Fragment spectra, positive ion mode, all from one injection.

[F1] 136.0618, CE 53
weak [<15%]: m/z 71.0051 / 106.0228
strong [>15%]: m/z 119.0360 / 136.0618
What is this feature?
Ion formula C5H6N5+; adduct and structure open. It comes off at 32.4 min.
Assigned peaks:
  119.0360: C5H3N4+
  136.0618: precursor

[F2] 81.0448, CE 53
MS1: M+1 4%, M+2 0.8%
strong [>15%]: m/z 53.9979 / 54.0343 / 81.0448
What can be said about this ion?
Ion C4H5N2+, likely [M+H]+ of C4H4N2; structure open. It comes off at 32.4 min.
Assigned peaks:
  54.0343: C3H4N+
  81.0448: precursor
Structure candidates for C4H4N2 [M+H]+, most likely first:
  0.30 Pyrimidine, c1cncnc1
  0.17 Pyrazine, c1cnccn1
  0.09 Succinonitrile, N#CCCC#N
  0.08 Pyridazine, c1ccnnc1
  0.06 cyclobut-3-ene-1,2-diimine, N=c1ccc1=N
  0.30 other

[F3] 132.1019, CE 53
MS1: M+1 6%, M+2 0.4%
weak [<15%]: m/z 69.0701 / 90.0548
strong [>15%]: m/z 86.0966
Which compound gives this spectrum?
Ion C6H14NO2+, likely [M+H]+ of C6H13NO2; structure open. Likely class: Carboxylic acids and derivatives. It comes off at 32.5 min.
Assigned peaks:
  69.0701: C5H9+
  86.0966: C5H12N+
  90.0548: C3H8NO2+
Structure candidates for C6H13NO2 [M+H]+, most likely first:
  0.10 2-(propylamino)propanoic acid, CCCNC(C)C(=O)O
  0.09 Leucine, CC(C)CC(N)C(=O)O
  0.81 other

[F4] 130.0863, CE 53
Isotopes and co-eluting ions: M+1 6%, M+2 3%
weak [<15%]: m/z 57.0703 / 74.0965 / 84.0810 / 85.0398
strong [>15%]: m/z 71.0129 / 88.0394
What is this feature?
Ion C6H12NO2+, likely [M+H]+ of C6H11NO2; structure open. It comes off at 32.5 min.
Assigned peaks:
  57.0703: C4H9+
  71.0129: C3H3O2+
  74.0965: C4H12N+
  84.0810: C5H10N+
  88.0394: C3H6NO2+
Structure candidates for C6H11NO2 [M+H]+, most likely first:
  0.09 CC(C)NC(=O)C=CO (in silico)
  0.03 3-propoxyprop-2-enamide, CCCOC=CC(N)=O
  0.03 3-hydroxy-N-propylprop-2-enamide, CCCNC(=O)C=CO
  0.85 other

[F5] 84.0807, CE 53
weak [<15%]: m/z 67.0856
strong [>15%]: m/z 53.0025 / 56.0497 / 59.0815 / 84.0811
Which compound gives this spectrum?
Ion formula C5H10N+; adduct and structure open. May be an in-source fragment. It comes off at 32.5 min.
Assigned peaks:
  56.0497: C3H6N+
  84.0811: precursor

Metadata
Instrument: Thermo Q Exactive Orbitrap
Run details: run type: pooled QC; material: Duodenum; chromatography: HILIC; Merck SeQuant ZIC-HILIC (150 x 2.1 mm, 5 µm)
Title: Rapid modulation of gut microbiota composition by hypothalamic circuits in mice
